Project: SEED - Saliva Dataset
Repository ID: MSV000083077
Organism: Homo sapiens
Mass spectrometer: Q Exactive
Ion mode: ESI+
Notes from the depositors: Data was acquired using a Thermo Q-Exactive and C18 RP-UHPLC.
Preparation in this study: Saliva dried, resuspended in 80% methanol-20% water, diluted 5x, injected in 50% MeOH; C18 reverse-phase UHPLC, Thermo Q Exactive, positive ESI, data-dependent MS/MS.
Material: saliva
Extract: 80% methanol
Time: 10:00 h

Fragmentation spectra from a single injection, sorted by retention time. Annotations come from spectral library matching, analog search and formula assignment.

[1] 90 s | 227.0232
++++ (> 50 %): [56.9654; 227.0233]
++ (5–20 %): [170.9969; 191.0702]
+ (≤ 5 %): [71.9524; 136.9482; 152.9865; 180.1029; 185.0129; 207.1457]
Unassigned.

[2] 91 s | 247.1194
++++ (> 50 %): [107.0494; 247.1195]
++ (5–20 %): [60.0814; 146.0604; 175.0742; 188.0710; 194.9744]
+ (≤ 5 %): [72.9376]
Ion formula probably C12H15N4O2+. (p = 0.83).
Annotated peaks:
- 60.0814 = C3H10N+
- 107.0494 = C7H7O+
- 146.0604 = C9H8NO+
- 175.0742 = C9H9N3O+•
- 188.0710 = C11H10NO2+
- 247.1195 = C12H15N4O2+ (precursor)

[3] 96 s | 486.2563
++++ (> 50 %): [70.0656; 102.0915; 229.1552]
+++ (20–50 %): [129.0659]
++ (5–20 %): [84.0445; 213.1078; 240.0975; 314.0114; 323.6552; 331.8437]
Likely formula C21H35N5O8 ([M+H]+, ion C21H36N5O8+). (p = 0.94).
Annotated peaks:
- 70.0656 = C4H8N+
- 84.0445 = C4H6NO+
- 102.0915 = C5H12NO+
- 129.0659 = C5H9N2O2+
- 213.1078 = C6H17N2O6+
- 229.1552 = C11H21N2O3+
- 240.0975 = C10H14N3O4+

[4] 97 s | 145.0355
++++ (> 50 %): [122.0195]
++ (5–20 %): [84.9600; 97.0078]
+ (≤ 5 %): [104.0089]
No confident match or formula.

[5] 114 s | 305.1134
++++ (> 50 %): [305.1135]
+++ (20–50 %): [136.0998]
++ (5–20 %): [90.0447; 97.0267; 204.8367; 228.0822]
No confident match or formula.

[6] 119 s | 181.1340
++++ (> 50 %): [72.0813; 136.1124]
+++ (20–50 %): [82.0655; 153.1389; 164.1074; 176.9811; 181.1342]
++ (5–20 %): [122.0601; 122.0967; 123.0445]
The ion is C10H17N2O+. (p = 0.99).
Chance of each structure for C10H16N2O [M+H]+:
- Cc1ccc(C=O)n1CCCCN (in silico), p=9%
- 4-(4-aminobutylamino)phenol, NCCCCNc1ccc(O)cc1, p=4%
- other, p=87%
Annotated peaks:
- 72.0813 = C4H10N+
- 82.0655 = C5H8N+
- 122.0601 = C7H8NO+
- 122.0967 = C8H12N+
- 136.1124 = C9H14N+
- 153.1389 = C9H17N2+
- 164.1074 = C10H14NO+
- 181.1342 = C10H17N2O+ (precursor)

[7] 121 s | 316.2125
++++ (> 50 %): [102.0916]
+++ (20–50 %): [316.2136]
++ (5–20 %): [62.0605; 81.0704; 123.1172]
Likely formula C16H29NO5 ([M+H]+, ion C16H30NO5+). Likely class: Fatty Acyls. (p = 0.91).
Chance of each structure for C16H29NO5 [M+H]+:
- COC(=O)CCC(=O)OCCN1C(C)(C)CC(O)CC1(C)C, p=11%
- CC1(C)CC(OC(=O)CCCC(=O)O)CC(C)(C)N1CCO (in silico), p=3%
- COC(=O)CCC(=O)OC1CC(C)(C)N(CCO)C(C)(C)C1 (in silico), p=3%
- other, p=83%
Annotated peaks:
- 62.0605 = C2H8NO+
- 81.0704 = C6H9+
- 102.0916 = C5H12NO+
- 123.1172 = C9H15+
- 316.2136 = C16H30NO5+ (precursor)

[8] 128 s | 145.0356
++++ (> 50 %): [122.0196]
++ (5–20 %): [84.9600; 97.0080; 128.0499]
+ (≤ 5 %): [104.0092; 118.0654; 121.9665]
Unassigned.

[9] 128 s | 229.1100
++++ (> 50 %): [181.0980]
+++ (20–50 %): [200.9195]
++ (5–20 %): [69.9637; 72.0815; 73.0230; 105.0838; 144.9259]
Unknown.

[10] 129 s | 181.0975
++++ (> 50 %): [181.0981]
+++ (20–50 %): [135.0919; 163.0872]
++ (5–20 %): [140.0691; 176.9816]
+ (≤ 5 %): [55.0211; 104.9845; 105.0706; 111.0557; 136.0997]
The ion is C9H13N2O2+. (p = 1.00).
Annotated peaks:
- 105.0706 = C8H9+
- 111.0557 = C5H7N2O+
- 135.0919 = C8H11N2+
- 163.0872 = C9H11N2O+
- 181.0981 = C9H13N2O2+ (precursor)

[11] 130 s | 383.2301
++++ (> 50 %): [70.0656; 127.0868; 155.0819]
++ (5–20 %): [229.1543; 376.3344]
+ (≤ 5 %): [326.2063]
Likely formula C18H30N4O5 ([M+H]+, ion C18H31N4O5+). Likely class: Polypeptides. (p = 1.00).
Chance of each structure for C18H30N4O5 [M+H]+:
- CC(C)CC(NC(=O)C1CCCN1C(=O)C1CCCN1C(=O)CN)C(=O)O (in silico), p=10%
- CCC(C)C(NC(=O)C1CCCN1C(=O)C1CCCN1C(=O)CN)C(=O)O (in silico), p=6%
- other, p=84%
Annotated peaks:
- 70.0656 = C4H8N+
- 127.0868 = C6H11N2O+
- 155.0819 = C7H11N2O2+

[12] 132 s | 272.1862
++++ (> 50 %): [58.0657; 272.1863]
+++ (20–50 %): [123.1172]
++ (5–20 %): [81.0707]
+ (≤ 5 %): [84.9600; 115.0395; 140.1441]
Likely formula C14H25NO4 ([M+H]+, ion C14H26NO4+). Likely class: Fatty Acyls. (p = 0.97).
Chance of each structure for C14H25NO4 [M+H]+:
- COC(=O)CCC(=O)OC1CC(C)(C)NC(C)(C)C1, p=25%
- CC1(C)CC(OC(=O)CCCC(=O)O)CC(C)(C)N1, p=23%
- CC(CC(=O)OC1CC(C)(C)NC(C)(C)C1)C(=O)O, p=4%
- other, p=48%
Annotated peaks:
- 58.0657 = C3H8N+
- 81.0707 = C6H9+
- 115.0395 = C5H7O3+
- 123.1172 = C9H15+
- 140.1441 = C9H18N+
- 272.1863 = C14H26NO4+ (precursor)

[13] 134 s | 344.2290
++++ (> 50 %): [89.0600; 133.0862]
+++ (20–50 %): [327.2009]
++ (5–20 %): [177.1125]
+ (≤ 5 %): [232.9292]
heptaethylene glycol, OCCOCCOCCOCCOCCOCCOCCO; C14H30O8, [M+NH4]+. No standard was run. Likely class: Organooxygen compounds. (p = 0.95).
Chance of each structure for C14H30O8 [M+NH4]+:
- heptaethylene glycol, OCCOCCOCCOCCOCCOCCOCCO, p=95%
- other, p=5%
Annotated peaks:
- 89.0600 = C4H9O2+ from *CCOCCO
- 133.0862 = C6H13O3+ from *CCOCCOCCO
- 177.1125 = C8H17O4+ from *CCOCCOCCOCCO
- 327.2009 = C14H31O8+

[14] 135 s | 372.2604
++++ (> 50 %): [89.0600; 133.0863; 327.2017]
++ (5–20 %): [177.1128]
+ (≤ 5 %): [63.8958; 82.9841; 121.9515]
Likely formula C16H34O8 ([M+NH4]+, ion C16H38NO8+). Likely class: Organooxygen compounds. (p = 0.94).
Chance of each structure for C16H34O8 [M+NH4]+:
- CCOCCOCCOCCOCCOCCOCCOCCO, p=20%
- other, p=80%
Annotated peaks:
- 89.0600 = C4H9O2+
- 133.0863 = C6H13O3+
- 177.1128 = C8H17O4+
- 327.2017 = C14H31O8+

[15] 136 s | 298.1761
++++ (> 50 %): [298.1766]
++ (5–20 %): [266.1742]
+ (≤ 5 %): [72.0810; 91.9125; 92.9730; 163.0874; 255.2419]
Not annotated.

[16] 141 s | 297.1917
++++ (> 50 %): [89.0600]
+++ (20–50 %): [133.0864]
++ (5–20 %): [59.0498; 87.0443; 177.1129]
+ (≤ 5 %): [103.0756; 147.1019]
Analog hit: Tetraethyleneglycol monobutyl ether | CCCCOCCOCCOCCOCCO | [M+H]+ | delta +46.0055 | +CH2O2. (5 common, 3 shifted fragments) Likely C13H28O7, observed as [M+H]+. Treat the relationship as a lead only.
Annotated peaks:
- 59.0498 = C3H7O+
- 87.0443 = C4H7O2+
- 89.0600 = C4H9O2+
- 103.0756 = C5H11O2+
- 133.0864 = C6H13O3+
- 147.1019 = C7H15O3+
- 177.1129 = C8H17O4+

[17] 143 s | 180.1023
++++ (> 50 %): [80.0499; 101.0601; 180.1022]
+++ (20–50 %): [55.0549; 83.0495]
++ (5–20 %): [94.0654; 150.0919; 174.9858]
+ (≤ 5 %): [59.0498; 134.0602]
The ion is C10H14NO2+. (p = 1.00).
Chance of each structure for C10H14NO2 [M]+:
- carboxybutylpyridinium, O=C(O)CCCC[n+]1ccccc1, p=29%
- other, p=71%
Annotated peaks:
- 55.0549 = C4H7+
- 59.0498 = C3H7O+
- 80.0499 = C5H6N+
- 83.0495 = C5H7O+
- 94.0654 = C6H8N+
- 101.0601 = C5H9O2+
- 150.0919 = C9H12NO+
- 180.1022 = C10H14NO2+ (precursor)

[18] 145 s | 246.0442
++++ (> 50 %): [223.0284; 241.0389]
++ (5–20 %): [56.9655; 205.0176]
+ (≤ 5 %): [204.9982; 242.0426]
No annotation.

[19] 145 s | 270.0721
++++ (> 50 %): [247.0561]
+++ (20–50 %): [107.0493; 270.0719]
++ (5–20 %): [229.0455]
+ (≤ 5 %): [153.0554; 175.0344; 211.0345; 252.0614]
No annotation.

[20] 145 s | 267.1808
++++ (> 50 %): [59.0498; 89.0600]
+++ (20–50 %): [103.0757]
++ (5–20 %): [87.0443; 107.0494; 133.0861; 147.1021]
Likely formula C12H26O6 ([M+H]+, ion C12H27O6+). Likely class: Organooxygen compounds. (p = 1.00).
Chance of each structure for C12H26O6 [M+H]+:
- CC(O)COCCOCCOCCOCC(C)O, p=8%
- CC(CO)OCCOCCOCCOC(C)CO, p=5%
- OCCCOCCOCCOCCOCCCO, p=5%
- CC(CO)OCC(C)OCCOCCOCCO (in silico), p=4%
- CC(O)COC(C)COCCOCCOCCO (in silico), p=3%
- other, p=75%
Annotated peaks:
- 59.0498 = C3H7O+
- 87.0443 = C4H7O2+
- 89.0600 = C4H9O2+
- 103.0757 = C5H11O2+
- 107.0494 = C7H7O+
- 133.0861 = C6H13O3+
- 147.1021 = C7H15O3+

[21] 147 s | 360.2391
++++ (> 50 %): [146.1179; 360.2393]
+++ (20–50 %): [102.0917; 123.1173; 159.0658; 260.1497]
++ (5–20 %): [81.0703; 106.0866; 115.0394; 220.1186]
Likely formula C18H33NO6 ([M+H]+, ion C18H34NO6+). Likely class: Fatty Acyls. (p = 0.98).
Chance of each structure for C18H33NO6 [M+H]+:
- COC(=O)CCC(=O)OCCOCCN1C(C)(C)CC(O)CC1(C)C (in silico), p=13%
- COC(=O)CCC(=O)OC1CC(C)(C)N(OCC(C)(C)O)C(C)(C)C1, p=7%
- other, p=80%
Annotated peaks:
- 81.0703 = C6H9+
- 102.0917 = C5H12NO+
- 106.0866 = C4H12NO2+
- 115.0394 = C5H7O3+
- 123.1173 = C9H15+
- 146.1179 = C7H16NO2+
- 159.0658 = C7H11O4+
- 220.1186 = C9H18NO5+
- 260.1497 = C12H22NO5+
- 360.2393 = C18H34NO6+ (precursor)

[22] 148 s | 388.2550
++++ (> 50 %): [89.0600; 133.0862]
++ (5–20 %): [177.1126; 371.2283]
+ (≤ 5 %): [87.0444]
Octaethylene glycol, OCCOCCOCCOCCOCCOCCOCCOCCO; C16H34O9, [M+NH4]+. No standard was run. Likely class: Organooxygen compounds. (p = 0.90).
Chance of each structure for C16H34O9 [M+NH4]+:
- Octaethylene glycol, OCCOCCOCCOCCOCCOCCOCCOCCO, p=90%
- other, p=10%
Annotated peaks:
- 89.0600 = C4H9O2+ from *CCOCCO
- 133.0862 = C6H13O3+ from *CCOCCOCCO
- 177.1126 = C8H17O4+ from *CCOCCOCCOCCO
- 371.2283 = C16H35O9+

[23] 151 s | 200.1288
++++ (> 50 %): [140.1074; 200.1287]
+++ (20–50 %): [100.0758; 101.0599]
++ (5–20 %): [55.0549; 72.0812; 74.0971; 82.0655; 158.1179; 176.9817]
The ion is C10H18NO3+. (p = 0.99).
Annotated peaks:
- 55.0549 = C4H7+
- 72.0812 = C4H10N+
- 74.0971 = C4H12N+
- 82.0655 = C5H8N+
- 100.0758 = C5H10NO+
- 101.0599 = C5H9O2+
- 140.1074 = C8H14NO+
- 158.1179 = C8H16NO2+
- 200.1287 = C10H18NO3+ (precursor)

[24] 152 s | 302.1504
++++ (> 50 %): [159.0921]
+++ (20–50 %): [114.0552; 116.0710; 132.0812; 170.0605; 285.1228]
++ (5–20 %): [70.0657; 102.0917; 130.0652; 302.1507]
trp-pro, NC(Cc1c[nH]c2ccccc12)C(=O)N1CCCC1C(=O)O or a close isomer (C16H19N3O3, [M+H]+). Likely class: Carboxylic acids and derivatives. (p = 0.93).
Chance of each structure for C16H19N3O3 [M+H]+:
- trp-pro, NC(Cc1c[nH]c2ccccc12)C(=O)N1CCCC1C(=O)O, p=93%
- other, p=7%
Annotated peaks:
- 70.0657 = C4H8N+
- 102.0917 = C5H12NO+
- 114.0552 = C5H8NO2+
- 116.0710 = C5H10NO2+
- 130.0652 = C9H8N+
- 132.0812 = C9H10N+
- 159.0921 = C10H11N2+
- 170.0605 = C11H8NO+
- 302.1507 = C16H20N3O3+ (precursor)

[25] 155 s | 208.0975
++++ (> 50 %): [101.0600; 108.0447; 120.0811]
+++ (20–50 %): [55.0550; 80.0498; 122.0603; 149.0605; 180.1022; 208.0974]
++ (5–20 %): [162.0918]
The ion is C11H14NO3+. (p = 0.99).
Chance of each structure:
- 5-[2-formyl-5-(hydroxymethyl)pyrrol-1-yl]pentanoic acid, O=Cc1ccc(CO)n1CCCCC(=O)O as [M+H-H2O]+ (in silico), p=6%
- CC(C)C1C(=O)OCc2ccc(C=O)n21 as [M+H]+, p=6%
- CC(CC(=O)O)Cn1c(C=O)ccc1CO as [M+H-H2O]+ (in silico), p=3%
- other, p=85%
Annotated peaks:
- 55.0550 = C4H7+
- 80.0498 = C5H6N+
- 101.0600 = C5H9O2+
- 108.0447 = C6H6NO+
- 120.0811 = C8H10N+
- 122.0603 = C7H8NO+
- 149.0605 = C9H9O2+
- 162.0918 = C10H12NO+
- 180.1022 = C10H14NO2+
- 208.0974 = C11H14NO3+ (precursor)

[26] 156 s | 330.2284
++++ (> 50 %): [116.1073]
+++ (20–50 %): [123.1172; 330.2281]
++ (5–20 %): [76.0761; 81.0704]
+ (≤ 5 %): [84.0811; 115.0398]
Likely formula C17H31NO5 ([M+H]+, ion C17H32NO5+). Likely class: Fatty Acyls. (p = 0.97).
Chance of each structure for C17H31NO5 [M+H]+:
- COCCN1C(C)(C)CC(OC(=O)CCCC(=O)O)CC1(C)C (in silico), p=9%
- COCCN1C(C)(C)CC(OC(=O)CCC(=O)OC)CC1(C)C (in silico), p=6%
- other, p=85%
Annotated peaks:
- 76.0761 = C3H10NO+
- 81.0704 = C6H9+
- 116.1073 = C6H14NO+
- 123.1172 = C9H15+
- 330.2281 = C17H32NO5+ (precursor)

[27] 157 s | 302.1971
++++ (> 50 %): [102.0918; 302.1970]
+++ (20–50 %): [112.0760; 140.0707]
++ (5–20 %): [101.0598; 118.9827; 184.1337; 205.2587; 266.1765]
The ion is C15H28NO5+. (p = 0.99).
Annotated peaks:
- 101.0598 = C5H9O2+
- 102.0918 = C5H12NO+
- 112.0760 = C6H10NO+
- 140.0707 = C7H10NO2+
- 184.1337 = C10H18NO2+
- 266.1765 = C15H24NO3+
- 302.1970 = C15H28NO5+ (precursor)

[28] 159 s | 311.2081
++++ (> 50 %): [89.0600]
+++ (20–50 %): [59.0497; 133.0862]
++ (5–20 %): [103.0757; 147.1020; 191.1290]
Likely formula C14H30O7 ([M+H]+, ion C14H31O7+). Likely class: Organooxygen compounds. (p = 0.99).
Chance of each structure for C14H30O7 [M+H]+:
- CC(O)COC(C)COCCOCCOCCOCCO (in silico), p=8%
- CC(CO)OCC(C)OCCOCCOCCOCCO (in silico), p=7%
- CC(O)COCCOCCOCCOCCOCC(C)O (in silico), p=3%
- other, p=82%
Annotated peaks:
- 59.0497 = C3H7O+
- 89.0600 = C4H9O2+
- 103.0757 = C5H11O2+
- 133.0862 = C6H13O3+
- 147.1020 = C7H15O3+
- 191.1290 = C9H19O4+

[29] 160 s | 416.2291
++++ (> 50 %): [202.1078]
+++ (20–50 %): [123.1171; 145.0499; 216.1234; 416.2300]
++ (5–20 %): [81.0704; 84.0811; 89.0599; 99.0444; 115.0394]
The ion is C20H34NO8+. (p = 0.95).
Annotated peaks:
- 81.0704 = C6H9+
- 84.0811 = C5H10N+
- 89.0599 = C4H9O2+
- 99.0444 = C5H7O2+
- 115.0394 = C5H7O3+
- 123.1171 = C9H15+
- 145.0499 = C6H9O4+
- 202.1078 = C9H16NO4+
- 216.1234 = C10H18NO4+
- 416.2300 = C20H34NO8+ (precursor)

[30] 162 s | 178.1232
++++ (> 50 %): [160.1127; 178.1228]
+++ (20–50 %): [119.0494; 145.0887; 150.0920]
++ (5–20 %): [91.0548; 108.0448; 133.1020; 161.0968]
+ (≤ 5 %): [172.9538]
The ion is C11H16NO+. Likely class: Organooxygen compounds. (p = 1.00).
Annotated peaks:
- 91.0548 = C7H7+
- 108.0448 = C6H6NO+
- 119.0494 = C8H7O+
- 133.1020 = C10H13+
- 145.0887 = C10H11N+•
- 150.0920 = C9H12NO+
- 160.1127 = C11H14N+
- 161.0968 = C11H13O+
- 178.1228 = C11H16NO+ (precursor)

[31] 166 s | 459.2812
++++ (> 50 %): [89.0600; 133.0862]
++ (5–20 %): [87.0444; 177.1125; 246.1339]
decaethylene glycol, OCCOCCOCCOCCOCCOCCOCCOCCOCCOCCO; C20H42O11, [M+H]+. No standard was run. Likely class: Organooxygen compounds. (p = 0.91).
Chance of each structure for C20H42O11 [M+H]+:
- decaethylene glycol, OCCOCCOCCOCCOCCOCCOCCOCCOCCOCCO, p=91%
- other, p=9%
Annotated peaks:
- 87.0444 = C4H7O2+
- 89.0600 = C4H9O2+ from *CCOCCO
- 133.0862 = C6H13O3+ from *CCOCCOCCO
- 177.1125 = C8H17O4+ from *CCOCCOCCOCCO

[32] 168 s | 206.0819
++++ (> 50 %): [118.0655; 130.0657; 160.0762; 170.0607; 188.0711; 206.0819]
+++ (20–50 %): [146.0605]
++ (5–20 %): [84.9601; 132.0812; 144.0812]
[M+H]+, C11H11NO3, O=C(O)C(O)Cc1c[nH]c2ccccc12, Indolelactic acid [level 2]. Belongs to Organoheterocyclic compounds / Indoles and derivatives.
Annotated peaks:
- 118.0655 = C8H8N+ from *c1c[nH]c2ccccc12
- 130.0657 = C9H8N+ indolylmethyl (quinolinium)
- 132.0812 = C9H10N+ from *Cc1c[nH]c2ccccc12
- 144.0812 = C10H10N+
- 146.0605 = C9H8NO+
- 160.0762 = C10H10NO+
- 170.0607 = C11H8NO+
- 188.0711 = C11H10NO2+
- 206.0819 = C11H12NO3+ (precursor)

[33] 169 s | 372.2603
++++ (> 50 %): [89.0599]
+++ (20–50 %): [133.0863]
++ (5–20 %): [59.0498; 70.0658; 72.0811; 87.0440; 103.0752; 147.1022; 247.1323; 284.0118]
Likely formula C16H34O8 ([M+NH4]+, ion C16H38NO8+). Likely class: Organooxygen compounds. (p = 0.96).
Chance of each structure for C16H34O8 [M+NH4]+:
- COCCOCCOCCOCCOCCOCCOCCOC, p=8%
- CC(O)COC(C)COCCOCCOCCOCCOCCO (in silico), p=6%
- OCCCOCCOCCOCCOCCOCCOCCCO, p=4%
- other, p=82%
Annotated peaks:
- 59.0498 = C3H7O+
- 87.0440 = C4H7O2+
- 89.0599 = C4H9O2+
- 103.0752 = C5H11O2+
- 133.0863 = C6H13O3+
- 147.1022 = C7H15O3+

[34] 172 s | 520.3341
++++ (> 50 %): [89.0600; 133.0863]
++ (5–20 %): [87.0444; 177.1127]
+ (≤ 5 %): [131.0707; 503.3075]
C22H46O12, seen as [M+NH4]+. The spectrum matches undecaethylene glycol, OCCOCCOCCOCCOCCOCCOCCOCCOCCOCCOCCO (MSI level 2). Compound class: Organic oxygen compounds > Organooxygen compounds.
Annotated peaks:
- 87.0444 = C4H7O2+
- 89.0600 = C4H9O2+ from *CCOCCO
- 131.0707 = C6H11O3+
- 133.0863 = C6H13O3+ from *CCOCCOCCO
- 177.1127 = C8H17O4+ from *CCOCCOCCOCCO
- 503.3075 = C22H47O12+

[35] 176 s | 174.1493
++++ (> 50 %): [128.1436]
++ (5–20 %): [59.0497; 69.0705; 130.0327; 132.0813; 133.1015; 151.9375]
Likely formula C9H19NO2 ([M+H]+, ion C9H20NO2+). Likely class: Carboxylic acids and derivatives. (p = 0.99).
Chance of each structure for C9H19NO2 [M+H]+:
- 2-Aminononanoic acid, CCCCCCCC(N)C(=O)O, p=23%
- other, p=77%
Annotated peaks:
- 59.0497 = C3H7O+
- 69.0705 = C5H9+
- 128.1436 = C8H18N+

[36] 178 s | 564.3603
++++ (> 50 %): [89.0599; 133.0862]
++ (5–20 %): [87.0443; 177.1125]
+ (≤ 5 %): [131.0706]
Level 2: dodecaethylene glycol | C24H50O13 | [M+NH4]+ | O(CCOCCOCCO)CCOCCOCCOCCOCCOCCOCCOCCOCCO Regioisomers cannot be ruled out by MS2. Belongs to Organic oxygen compounds > Organooxygen compounds.
Annotated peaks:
- 87.0443 = C4H7O2+
- 89.0599 = C4H9O2+ from *CCOCCO
- 131.0706 = C6H11O3+
- 133.0862 = C6H13O3+ from *CCOCCOCCO
- 177.1125 = C8H17O4+ from *CCOCCOCCOCCO

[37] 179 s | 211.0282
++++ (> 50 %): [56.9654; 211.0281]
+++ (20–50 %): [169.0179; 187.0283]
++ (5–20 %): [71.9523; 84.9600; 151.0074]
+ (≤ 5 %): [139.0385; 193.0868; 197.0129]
Not annotated.

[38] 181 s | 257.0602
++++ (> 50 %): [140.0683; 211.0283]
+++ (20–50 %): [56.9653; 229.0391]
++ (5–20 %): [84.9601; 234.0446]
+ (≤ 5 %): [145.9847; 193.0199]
No confident match or formula.
